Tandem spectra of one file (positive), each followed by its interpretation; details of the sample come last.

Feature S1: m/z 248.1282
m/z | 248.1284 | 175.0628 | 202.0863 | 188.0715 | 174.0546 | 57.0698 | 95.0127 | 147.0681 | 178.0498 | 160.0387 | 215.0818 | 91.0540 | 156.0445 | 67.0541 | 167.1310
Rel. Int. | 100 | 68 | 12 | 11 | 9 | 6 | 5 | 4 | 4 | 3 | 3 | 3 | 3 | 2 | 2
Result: Likely formula C14H17NO3 ([M+H]+, ion C14H18NO3+).

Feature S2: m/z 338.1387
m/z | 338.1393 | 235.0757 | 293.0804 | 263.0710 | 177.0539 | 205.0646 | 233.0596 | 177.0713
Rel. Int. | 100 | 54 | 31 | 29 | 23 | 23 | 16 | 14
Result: The ion is C20H20NO4+.

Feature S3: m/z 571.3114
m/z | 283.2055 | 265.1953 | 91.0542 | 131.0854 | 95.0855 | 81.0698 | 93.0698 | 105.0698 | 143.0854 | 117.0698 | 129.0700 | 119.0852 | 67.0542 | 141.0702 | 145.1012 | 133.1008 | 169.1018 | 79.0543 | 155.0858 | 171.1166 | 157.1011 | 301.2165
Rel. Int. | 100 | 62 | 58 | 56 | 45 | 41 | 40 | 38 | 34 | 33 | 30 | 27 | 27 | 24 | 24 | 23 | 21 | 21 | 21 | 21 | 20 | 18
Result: Likely formula C29H46O11 ([M+H]+, ion C29H47O11+).

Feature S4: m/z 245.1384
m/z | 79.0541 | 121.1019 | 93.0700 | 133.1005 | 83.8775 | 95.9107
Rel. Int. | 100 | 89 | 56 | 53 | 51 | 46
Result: Peaks explained: 121.1019 C9H13+, 93.0700 C7H9+, 79.0541 C6H7+. The ion is C12H21O5+.
Candidates for C12H20O5 [M+H]+, with the chance of each: 2-[(2R,4S)-2-ethyloxan-4-yl]-4-methoxy-4-oxobutanoic acid, CCC1CC(C(CC(=O)OC)C(=O)O)CCO1 (0.09); Asperitaconic acid A, C=C(C(=O)O)C(CCCCCCO)C(=O)OC (0.04); 9-hydroxyhexylitaconic acid-4-methyl ester, C=C(C(=O)OC)C(CCCCC(C)O)C(=O)O (0.03); not listed (0.84)

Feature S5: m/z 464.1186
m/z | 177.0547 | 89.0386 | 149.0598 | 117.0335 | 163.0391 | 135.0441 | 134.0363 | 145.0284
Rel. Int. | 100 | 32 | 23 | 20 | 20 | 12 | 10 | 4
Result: The ion is C21H22NO11+.

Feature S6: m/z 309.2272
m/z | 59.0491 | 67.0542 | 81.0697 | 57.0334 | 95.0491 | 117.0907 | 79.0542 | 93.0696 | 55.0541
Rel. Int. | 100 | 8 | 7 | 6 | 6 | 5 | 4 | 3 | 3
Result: Fragments: 117.0907 C6H13O2+, 95.0491 C6H7O+, 81.0697 C6H9+, 67.0542 C5H7+, 59.0491 C3H7O+, 57.0334 C3H5O+. Likely formula C15H32O6 ([M+H]+, ion C15H33O6+).
Candidates for C15H32O6 [M+H]+, with the chance of each: PPG (5), CC(O)COC(C)COC(C)COC(C)COC(C)CO (0.28); CC(O)COCC(C)OC(C)COCC(C)OC(C)CO (0.08); CC(O)COC(C)COCC(C)OCC(C)OCC(C)O (0.04); OCCCOCCCOCCCOCCCOCCCO (0.03); not listed (0.57)

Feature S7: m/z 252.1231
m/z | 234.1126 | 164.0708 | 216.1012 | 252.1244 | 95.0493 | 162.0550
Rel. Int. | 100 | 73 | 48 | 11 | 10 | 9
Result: Fragments: 234.1126 C13H16NO3+, 216.1012 C13H14NO2+, 164.0708 C9H10NO2+, 95.0493 C6H7O+. Likely formula C13H17NO4 ([M+H]+, ion C13H18NO4+).

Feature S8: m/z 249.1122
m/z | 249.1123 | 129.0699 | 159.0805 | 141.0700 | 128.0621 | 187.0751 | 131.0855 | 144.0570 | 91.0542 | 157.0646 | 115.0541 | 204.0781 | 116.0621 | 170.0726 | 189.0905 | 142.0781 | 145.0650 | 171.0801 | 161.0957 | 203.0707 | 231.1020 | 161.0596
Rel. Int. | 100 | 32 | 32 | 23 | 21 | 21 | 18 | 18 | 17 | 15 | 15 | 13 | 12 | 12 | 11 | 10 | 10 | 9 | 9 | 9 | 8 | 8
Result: The ion is C14H17O4+.
